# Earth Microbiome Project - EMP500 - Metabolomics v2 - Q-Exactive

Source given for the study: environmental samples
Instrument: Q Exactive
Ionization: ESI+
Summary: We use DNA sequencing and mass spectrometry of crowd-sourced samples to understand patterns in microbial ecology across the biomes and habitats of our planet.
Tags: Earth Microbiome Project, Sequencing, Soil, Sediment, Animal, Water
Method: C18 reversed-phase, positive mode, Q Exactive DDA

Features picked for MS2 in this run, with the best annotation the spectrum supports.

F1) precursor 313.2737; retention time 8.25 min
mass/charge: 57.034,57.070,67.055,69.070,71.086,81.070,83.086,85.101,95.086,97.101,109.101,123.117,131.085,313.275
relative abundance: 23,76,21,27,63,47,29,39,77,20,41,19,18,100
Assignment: Composition C19H37O3+; not identified further. (p = 1.00).
Assigned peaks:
  57.034: C3H5O+
  57.070: C4H9+
  67.055: C5H7+
  69.070: C5H9+
  71.086: C5H11+
  81.070: C6H9+
  83.086: C6H11+
  85.101: C6H13+
  95.086: C7H11+
  97.101: C7H13+
  109.101: C8H13+
  123.117: C9H15+
  131.085: C10H11+
  313.275: C19H37O3+ (precursor)

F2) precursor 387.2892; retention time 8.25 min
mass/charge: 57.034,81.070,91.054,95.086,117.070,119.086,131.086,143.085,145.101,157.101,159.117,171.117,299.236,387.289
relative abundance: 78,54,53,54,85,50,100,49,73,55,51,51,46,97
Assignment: Composition C25H39O3+; not identified further. (p = 0.99).
Assigned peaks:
  57.034: C3H5O+
  81.070: C6H9+
  91.054: C7H7+
  95.086: C7H11+
  117.070: C9H9+
  119.086: C9H11+
  131.086: C10H11+
  143.085: C11H11+
  145.101: C11H13+
  157.101: C12H13+
  159.117: C12H15+
  171.117: C13H15+
  299.236: C21H31O+ (loss of C4H8O2)
  387.289: C25H39O3+ (precursor)

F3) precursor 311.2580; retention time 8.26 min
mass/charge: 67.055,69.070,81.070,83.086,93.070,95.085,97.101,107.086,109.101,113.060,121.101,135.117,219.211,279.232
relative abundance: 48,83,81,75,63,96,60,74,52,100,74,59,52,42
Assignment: Composition C19H35O3+; not identified further. (p = 0.99).
Assigned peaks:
  67.055: C5H7+
  69.070: C5H9+
  81.070: C6H9+
  83.086: C6H11+
  93.070: C7H9+
  95.085: C7H11+
  97.101: C7H13+
  107.086: C8H11+
  109.101: C8H13+
  113.060: C6H9O2+
  121.101: C9H13+
  135.117: C10H15+
  219.211: C16H27+ (loss of C3H8O3)
  279.232: C18H31O2+ (loss of CH4O)

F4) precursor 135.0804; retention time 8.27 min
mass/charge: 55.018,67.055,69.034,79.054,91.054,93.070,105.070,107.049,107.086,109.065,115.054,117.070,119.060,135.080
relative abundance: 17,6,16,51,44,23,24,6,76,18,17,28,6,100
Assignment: Composition C9H11O+; not identified further. (p = 1.00).
Assigned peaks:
  55.018: C3H3O+ (loss of C6H8)
  67.055: C5H7+ (loss of C4H4O)
  69.034: C4H5O+ (loss of C5H6)
  79.054: C6H7+ (loss of C3H4O)
  91.054: C7H7+ (loss of C2H4O)
  93.070: C7H9+ (loss of C2H2O)
  105.070: C8H9+ (loss of CH2O)
  107.049: C7H7O+ (loss of C2H4)
  107.086: C8H11+ (loss of CO)
  109.065: C7H9O+ (loss of C2H2)
  117.070: C9H9+ (loss of H2O)
  135.080: C9H11O+ (precursor)

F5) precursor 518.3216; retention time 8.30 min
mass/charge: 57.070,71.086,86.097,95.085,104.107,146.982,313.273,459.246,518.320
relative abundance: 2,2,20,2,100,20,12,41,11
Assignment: Lipid LPC 16:0 (C24H50NO7P, [M+Na]+), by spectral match.
Assigned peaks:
  86.097: C5H12N+
  95.085: C7H11+
  104.107: C5H14NO+
  146.982: C2H5NaO4P+
  313.273: C19H37O3+
  518.320: C24H50NNaO7P+ (precursor)

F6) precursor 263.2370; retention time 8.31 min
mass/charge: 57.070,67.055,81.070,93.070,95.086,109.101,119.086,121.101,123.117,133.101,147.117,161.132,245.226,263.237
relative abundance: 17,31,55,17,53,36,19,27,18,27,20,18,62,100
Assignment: Composition C18H31O+; not identified further. (p = 1.00).
Assigned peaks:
  57.070: C4H9+
  67.055: C5H7+
  81.070: C6H9+
  93.070: C7H9+
  95.086: C7H11+
  109.101: C8H13+
  119.086: C9H11+
  121.101: C9H13+
  123.117: C9H15+
  133.101: C10H13+
  147.117: C11H15+
  161.132: C12H17+
  245.226: C18H29+ (loss of H2O)
  263.237: C18H31O+ (precursor)

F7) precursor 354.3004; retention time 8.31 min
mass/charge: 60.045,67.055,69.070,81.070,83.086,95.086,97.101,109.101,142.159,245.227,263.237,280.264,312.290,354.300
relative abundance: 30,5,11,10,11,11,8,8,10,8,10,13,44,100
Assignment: Composition C21H40NO3+; not identified further. (p = 1.00).
Assigned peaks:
  60.045: C2H6NO+
  67.055: C5H7+
  69.070: C5H9+
  81.070: C6H9+
  83.086: C6H11+
  95.086: C7H11+
  97.101: C7H13+
  109.101: C8H13+
  142.159: C9H20N+
  245.227: C18H29+
  263.237: C18H31O+ (loss of C3H9NO2)
  280.264: C18H34NO+ (loss of C3H6O2)
  312.290: C19H38NO2+ (loss of C2H2O)
  354.300: C21H40NO3+ (precursor)

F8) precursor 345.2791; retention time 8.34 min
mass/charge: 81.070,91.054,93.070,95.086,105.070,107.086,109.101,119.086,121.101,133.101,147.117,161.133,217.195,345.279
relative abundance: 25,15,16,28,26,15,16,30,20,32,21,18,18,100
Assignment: Composition C23H37O2+; not identified further. (p = 1.00).
Assigned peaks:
  81.070: C6H9+
  91.054: C7H7+
  93.070: C7H9+
  95.086: C7H11+
  105.070: C8H9+
  107.086: C8H11+
  109.101: C8H13+
  119.086: C9H11+
  121.101: C9H13+
  133.101: C10H13+
  147.117: C11H15+
  161.133: C12H17+
  217.195: C16H25+
  345.279: C23H37O2+ (precursor)

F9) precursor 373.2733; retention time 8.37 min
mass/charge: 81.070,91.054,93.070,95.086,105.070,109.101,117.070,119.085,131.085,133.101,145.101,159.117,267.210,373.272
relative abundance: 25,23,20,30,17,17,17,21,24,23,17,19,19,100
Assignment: Composition C24H37O3+; not identified further. Class: Fatty Acyls. (p = 1.00).
Assigned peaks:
  81.070: C6H9+
  91.054: C7H7+
  93.070: C7H9+
  95.086: C7H11+
  105.070: C8H9+
  109.101: C8H13+
  117.070: C9H9+
  119.085: C9H11+
  131.085: C10H11+
  133.101: C10H13+
  145.101: C11H13+
  159.117: C12H15+
  267.210: C20H27+
  373.272: C24H37O3+ (precursor)

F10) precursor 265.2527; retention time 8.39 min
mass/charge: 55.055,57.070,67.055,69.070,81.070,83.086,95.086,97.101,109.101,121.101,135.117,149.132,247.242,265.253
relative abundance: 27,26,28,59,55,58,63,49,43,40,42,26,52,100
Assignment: [M+H-H2O]+ of FA 18:1, C18H34O2; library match, given at the level the spectrum supports.
Assigned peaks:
  55.055: C4H7+
  57.070: C4H9+
  67.055: C5H7+
  69.070: C5H9+
  81.070: C6H9+
  83.086: C6H11+
  95.086: C7H11+
  97.101: C7H13+
  109.101: C8H13+
  121.101: C9H13+
  135.117: C10H15+
  149.132: C11H17+
  247.242: C18H31+ (loss of H2O)
  265.253: C18H33O+ (precursor)

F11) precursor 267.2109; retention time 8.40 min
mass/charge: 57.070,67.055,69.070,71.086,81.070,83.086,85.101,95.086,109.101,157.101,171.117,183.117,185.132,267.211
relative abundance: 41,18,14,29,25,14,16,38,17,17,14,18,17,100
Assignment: Composition C20H27+; not identified further. (p = 1.00).
Assigned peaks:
  57.070: C4H9+
  67.055: C5H7+
  69.070: C5H9+
  71.086: C5H11+
  81.070: C6H9+
  83.086: C6H11+
  85.101: C6H13+
  95.086: C7H11+
  109.101: C8H13+
  157.101: C12H13+
  171.117: C13H15+ (loss of C7H12)
  183.117: C14H15+ (loss of C6H12)
  185.132: C14H17+ (loss of C6H10)
  267.211: C20H27+ (precursor)

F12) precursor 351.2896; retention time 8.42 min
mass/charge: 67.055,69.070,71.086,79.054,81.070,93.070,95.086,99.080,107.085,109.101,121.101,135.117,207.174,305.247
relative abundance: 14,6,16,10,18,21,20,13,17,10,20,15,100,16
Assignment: Composition C22H39O3+; not identified further. (p = 0.92).
Assigned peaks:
  67.055: C5H7+
  69.070: C5H9+
  71.086: C5H11+
  79.054: C6H7+
  81.070: C6H9+
  93.070: C7H9+
  95.086: C7H11+
  99.080: C6H11O+
  107.085: C8H11+
  109.101: C8H13+
  121.101: C9H13+
  135.117: C10H15+
  207.174: C14H23O+
  305.247: C20H33O2+ (loss of C2H6O)

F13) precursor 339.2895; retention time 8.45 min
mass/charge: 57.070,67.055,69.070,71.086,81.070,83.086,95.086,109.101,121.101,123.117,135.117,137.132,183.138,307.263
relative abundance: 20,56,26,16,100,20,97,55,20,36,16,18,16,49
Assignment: Composition C21H39O3+; not identified further. (p = 1.00).
Assigned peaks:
  57.070: C4H9+
  67.055: C5H7+
  69.070: C5H9+
  71.086: C5H11+
  81.070: C6H9+
  83.086: C6H11+
  95.086: C7H11+
  109.101: C8H13+
  121.101: C9H13+
  123.117: C9H15+
  135.117: C10H15+
  137.132: C10H17+
  183.138: C11H19O2+
  307.263: C20H35O2+ (loss of CH4O)

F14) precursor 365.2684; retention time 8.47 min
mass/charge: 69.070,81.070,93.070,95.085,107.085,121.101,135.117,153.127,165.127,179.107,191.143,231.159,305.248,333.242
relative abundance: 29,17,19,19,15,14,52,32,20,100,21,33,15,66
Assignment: Composition C22H37O4+; not identified further. (p = 0.99).
Assigned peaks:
  69.070: C5H9+
  81.070: C6H9+
  93.070: C7H9+
  95.085: C7H11+
  107.085: C8H11+
  121.101: C9H13+
  135.117: C10H15+
  153.127: C10H17O+
  165.127: C11H17O+
  179.107: C11H15O2+
  191.143: C13H19O+
  231.159: C12H23O4+
  305.248: C20H33O2+ (loss of C2H4O2)
  333.242: C21H33O3+ (loss of CH4O)

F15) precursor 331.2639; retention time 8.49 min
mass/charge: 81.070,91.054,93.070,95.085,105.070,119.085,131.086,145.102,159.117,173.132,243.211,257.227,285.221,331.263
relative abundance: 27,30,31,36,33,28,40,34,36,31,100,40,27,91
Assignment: Composition C22H35O2+; not identified further. (p = 1.00).
Assigned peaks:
  81.070: C6H9+
  91.054: C7H7+
  93.070: C7H9+
  95.085: C7H11+
  105.070: C8H9+
  119.085: C9H11+
  131.086: C10H11+
  145.102: C11H13+
  159.117: C12H15+
  173.132: C13H17+
  243.211: C18H27+ (loss of C4H8O2)
  257.227: C19H29+ (loss of C3H6O2)
  285.221: C20H29O+ (loss of C2H6O)
  331.263: C22H35O2+ (precursor)

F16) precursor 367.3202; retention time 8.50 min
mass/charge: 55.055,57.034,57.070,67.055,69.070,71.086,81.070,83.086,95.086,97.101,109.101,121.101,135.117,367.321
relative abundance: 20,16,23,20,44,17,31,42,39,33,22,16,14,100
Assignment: [M+H-H2O]+ of MG 20:1, C23H44O4. (p = 0.93).
Assigned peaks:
  55.055: C4H7+
  57.034: C3H5O+
  57.070: C4H9+
  67.055: C5H7+
  69.070: C5H9+
  71.086: C5H11+
  81.070: C6H9+
  83.086: C6H11+
  95.086: C7H11+
  97.101: C7H13+
  109.101: C8H13+
  121.101: C9H13+
  135.117: C10H15+
  367.321: C23H43O3+ (precursor)

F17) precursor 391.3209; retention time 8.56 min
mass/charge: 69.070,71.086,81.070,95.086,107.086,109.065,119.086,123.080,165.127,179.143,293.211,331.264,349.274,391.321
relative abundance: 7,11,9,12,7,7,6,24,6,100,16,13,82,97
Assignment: Tentative composition C25H43O3+. (p = 0.70).
Assigned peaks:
  69.070: C5H9+
  71.086: C5H11+
  81.070: C6H9+
  95.086: C7H11+
  107.086: C8H11+
  109.065: C7H9O+
  119.086: C9H11+
  123.080: C8H11O+
  165.127: C11H17O+
  179.143: C12H19O+
  293.211: C18H29O3+ (loss of C7H14)
  331.264: C22H35O2+ (loss of C3H8O)
  349.274: C22H37O3+ (loss of C3H6)
  391.321: C25H43O3+ (precursor)

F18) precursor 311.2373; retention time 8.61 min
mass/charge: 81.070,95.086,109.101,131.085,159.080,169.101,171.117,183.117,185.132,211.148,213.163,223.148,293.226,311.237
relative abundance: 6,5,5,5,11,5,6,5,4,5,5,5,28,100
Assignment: Composition C22H31O+; not identified further. (p = 0.99).
Assigned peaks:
  81.070: C6H9+
  95.086: C7H11+
  109.101: C8H13+
  131.085: C10H11+
  159.080: C11H11O+
  169.101: C13H13+
  171.117: C13H15+
  183.117: C14H15+
  185.132: C14H17+
  211.148: C16H19+
  213.163: C16H21+ (loss of C6H10O)
  223.148: C17H19+ (loss of C5H12O)
  293.226: C22H29+ (loss of H2O)
  311.237: C22H31O+ (precursor)

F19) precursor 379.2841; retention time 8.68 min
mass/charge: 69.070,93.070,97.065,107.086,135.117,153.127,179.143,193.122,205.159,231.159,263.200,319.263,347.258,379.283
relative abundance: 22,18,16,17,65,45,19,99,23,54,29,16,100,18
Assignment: Composition C23H39O4+; not identified further. (p = 0.96).
Assigned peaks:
  69.070: C5H9+
  93.070: C7H9+
  97.065: C6H9O+
  107.086: C8H11+
  135.117: C10H15+
  153.127: C10H17O+
  179.143: C12H19O+
  193.122: C12H17O2+
  205.159: C14H21O+
  231.159: C12H23O4+
  263.200: C17H27O2+
  319.263: C21H35O2+ (loss of C2H4O2)
  347.258: C22H35O3+ (loss of CH4O)
  379.283: C23H39O4+ (precursor)

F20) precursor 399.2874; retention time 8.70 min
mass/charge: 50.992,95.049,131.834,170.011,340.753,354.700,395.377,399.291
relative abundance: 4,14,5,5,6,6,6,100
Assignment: Not annotated.

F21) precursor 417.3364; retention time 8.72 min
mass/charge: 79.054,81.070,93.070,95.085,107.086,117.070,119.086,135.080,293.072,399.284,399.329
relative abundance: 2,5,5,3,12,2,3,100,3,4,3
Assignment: Composition C27H45O3+; not identified further. (p = 0.93).
Assigned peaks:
  81.070: C6H9+
  93.070: C7H9+
  107.086: C8H11+
  135.080: C9H11O+

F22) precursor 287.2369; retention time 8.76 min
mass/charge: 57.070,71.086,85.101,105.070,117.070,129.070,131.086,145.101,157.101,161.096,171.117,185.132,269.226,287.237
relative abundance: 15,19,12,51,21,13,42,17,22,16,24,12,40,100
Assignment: Composition C20H31O+; not identified further. (p = 1.00).
Assigned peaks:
  57.070: C4H9+
  71.086: C5H11+
  85.101: C6H13+
  105.070: C8H9+
  117.070: C9H9+
  129.070: C10H9+
  131.086: C10H11+
  145.101: C11H13+
  157.101: C12H13+
  161.096: C11H13O+
  171.117: C13H15+
  185.132: C14H17+
  269.226: C20H29+ (loss of H2O)
  287.237: C20H31O+ (precursor)

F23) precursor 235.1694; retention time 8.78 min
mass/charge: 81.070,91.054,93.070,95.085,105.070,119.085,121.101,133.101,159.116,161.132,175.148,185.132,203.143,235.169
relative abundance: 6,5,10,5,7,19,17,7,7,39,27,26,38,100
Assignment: Composition C15H23O2+; not identified further. (p = 1.00).
Assigned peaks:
  81.070: C6H9+
  91.054: C7H7+
  93.070: C7H9+
  95.085: C7H11+
  105.070: C8H9+
  119.085: C9H11+
  121.101: C9H13+
  133.101: C10H13+
  159.116: C12H15+ (loss of C3H8O2)
  161.132: C12H17+ (loss of C3H6O2)
  175.148: C13H19+ (loss of C2H4O2)
  185.132: C14H17+ (loss of CH6O2)
  203.143: C14H19O+ (loss of CH4O)
  235.169: C15H23O2+ (precursor)

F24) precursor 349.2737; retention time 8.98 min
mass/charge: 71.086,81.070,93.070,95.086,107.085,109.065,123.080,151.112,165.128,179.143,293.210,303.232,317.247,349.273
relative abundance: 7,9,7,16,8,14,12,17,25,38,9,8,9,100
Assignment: Composition C22H37O3+; not identified further. (p = 0.99).
Ranked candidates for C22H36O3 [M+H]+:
  26% 12,15-Epoxy-13,14-dimethyleicosa-10,12,14-trienoic acid, CCCCCc1oc(C=CCCCCCCCCC(=O)O)c(C)c1C
  6% 13-(5-pentylfuran-2-yl)tridec-8-enoic acid, CCCCCc1ccc(CCCCC=CCCCCCCC(=O)O)o1
  68% other
Assigned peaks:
  71.086: C5H11+
  81.070: C6H9+
  93.070: C7H9+
  95.086: C7H11+
  107.085: C8H11+
  109.065: C7H9O+
  123.080: C8H11O+
  151.112: C10H15O+
  165.128: C11H17O+
  179.143: C12H19O+
  303.232: C20H31O2+ (loss of C2H6O)
  317.247: C21H33O2+ (loss of CH4O)
  349.273: C22H37O3+ (precursor)

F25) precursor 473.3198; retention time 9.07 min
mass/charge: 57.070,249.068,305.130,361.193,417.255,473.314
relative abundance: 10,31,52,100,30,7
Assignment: Ion C29H46O3P+, likely [M+H]+ of C29H45O3P; structure open. Class: Benzene and substituted derivatives. (p = 0.93).
Ranked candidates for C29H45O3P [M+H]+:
  25% CC(C)(C)c1ccc(OP(C)(=O)Oc2ccc(C(C)(C)C)cc2C(C)(C)C)c(C(C)(C)C)c1
  14% bis(2,4-ditert-butylphenyl) methyl phosphite, COP(Oc1ccc(C(C)(C)C)cc1C(C)(C)C)Oc1ccc(C(C)(C)C)cc1C(C)(C)C
  11% Cc1cc(C(C)(C)C)c(OP(O)Oc2ccc(C(C)(C)C)cc2C(C)(C)C)c(C(C)(C)C)c1
  50% other
Assigned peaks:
  57.070: C4H9+
  249.068: C13H14O3P+
  305.130: C17H22O3P+
  361.193: C21H30O3P+
  417.255: C25H38O3P+ (loss of C4H8)
  473.314: C29H46O3P+ (precursor)

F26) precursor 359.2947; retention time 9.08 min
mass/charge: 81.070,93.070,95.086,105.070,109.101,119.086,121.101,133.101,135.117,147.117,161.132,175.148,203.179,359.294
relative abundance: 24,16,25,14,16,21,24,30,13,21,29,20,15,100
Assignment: Composition C24H39O2+; not identified further. Class: Steroids and steroid derivatives. (p = 1.00).
Assigned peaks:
  81.070: C6H9+
  93.070: C7H9+
  95.086: C7H11+
  105.070: C8H9+
  109.101: C8H13+
  119.086: C9H11+
  121.101: C9H13+
  133.101: C10H13+
  135.117: C10H15+
  147.117: C11H15+
  161.132: C12H17+
  175.148: C13H19+
  203.179: C15H23+
  359.294: C24H39O2+ (precursor)

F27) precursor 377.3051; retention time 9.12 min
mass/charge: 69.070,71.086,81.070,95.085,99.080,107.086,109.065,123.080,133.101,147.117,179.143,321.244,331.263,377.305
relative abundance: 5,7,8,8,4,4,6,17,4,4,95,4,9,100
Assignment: Ion C24H41O3+, likely [M+H]+ of C24H40O3; structure open. (p = 0.86).
Ranked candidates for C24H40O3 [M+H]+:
  16% CCCCCc1oc(C=CCCCCCCCCC(=O)OCC)c(C)c1C (in silico)
  84% other
Assigned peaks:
  69.070: C5H9+
  71.086: C5H11+
  81.070: C6H9+
  95.085: C7H11+
  99.080: C6H11O+
  107.086: C8H11+
  109.065: C7H9O+
  123.080: C8H11O+
  133.101: C10H13+
  147.117: C11H15+
  179.143: C12H19O+
  331.263: C22H35O2+ (loss of C2H6O)
  377.305: C24H41O3+ (precursor)

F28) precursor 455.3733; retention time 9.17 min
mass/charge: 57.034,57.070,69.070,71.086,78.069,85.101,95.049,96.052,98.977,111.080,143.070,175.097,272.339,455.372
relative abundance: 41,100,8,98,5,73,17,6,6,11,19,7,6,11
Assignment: Tentative composition C27H51O5+. (p = 0.58).
Assigned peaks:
  57.034: C3H5O+
  57.070: C4H9+
  69.070: C5H9+
  71.086: C5H11+
  85.101: C6H13+
  95.049: C6H7O+
  111.080: C7H11O+
  143.070: C7H11O3+
  175.097: C8H15O4+
  455.372: C27H51O5+ (precursor)

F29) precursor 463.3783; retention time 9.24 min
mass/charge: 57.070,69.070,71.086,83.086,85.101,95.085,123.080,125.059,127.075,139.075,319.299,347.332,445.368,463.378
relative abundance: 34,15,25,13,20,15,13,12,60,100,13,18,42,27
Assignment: Composition C29H51O4+; not identified further. (p = 0.98).
Assigned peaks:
  57.070: C4H9+
  69.070: C5H9+
  71.086: C5H11+
  83.086: C6H11+
  85.101: C6H13+
  95.085: C7H11+
  123.080: C8H11O+
  125.059: C7H9O2+
  127.075: C7H11O2+
  139.075: C8H11O2+
  319.299: C22H39O+
  347.332: C24H43O+
  445.368: C29H49O3+ (loss of H2O)
  463.378: C29H51O4+ (precursor)

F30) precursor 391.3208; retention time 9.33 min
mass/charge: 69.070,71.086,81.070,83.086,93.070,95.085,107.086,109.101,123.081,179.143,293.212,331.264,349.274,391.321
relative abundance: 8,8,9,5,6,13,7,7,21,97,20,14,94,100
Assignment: Tentative composition C25H43O3+. (p = 0.70).
Assigned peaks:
  69.070: C5H9+
  71.086: C5H11+
  81.070: C6H9+
  83.086: C6H11+
  93.070: C7H9+
  95.085: C7H11+
  107.086: C8H11+
  109.101: C8H13+
  123.081: C8H11O+
  179.143: C12H19O+
  293.212: C18H29O3+ (loss of C7H14)
  331.264: C22H35O2+ (loss of C3H8O)
  349.274: C22H37O3+ (loss of C3H6)
  391.321: C25H43O3+ (precursor)

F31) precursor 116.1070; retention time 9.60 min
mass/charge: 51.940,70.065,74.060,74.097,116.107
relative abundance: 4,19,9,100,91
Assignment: Composition C6H14NO+; not identified further. (p = 1.00).
Assigned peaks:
  70.065: C4H8N+ (loss of C2H6O)
  74.060: C3H8NO+ (loss of C3H6)
  74.097: C4H12N+ (loss of C2H2O)
  116.107: C6H14NO+ (precursor)

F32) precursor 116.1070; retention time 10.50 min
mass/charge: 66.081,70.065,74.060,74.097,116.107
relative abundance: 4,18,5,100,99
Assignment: Composition C6H14NO+; not identified further. (p = 1.00).
Assigned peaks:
  70.065: C4H8N+ (loss of C2H6O)
  74.060: C3H8NO+ (loss of C3H6)
  74.097: C4H12N+ (loss of C2H2O)
  116.107: C6H14NO+ (precursor)

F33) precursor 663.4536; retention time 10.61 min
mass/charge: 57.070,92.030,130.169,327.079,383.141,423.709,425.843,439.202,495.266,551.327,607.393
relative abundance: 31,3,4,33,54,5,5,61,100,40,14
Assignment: No annotation.
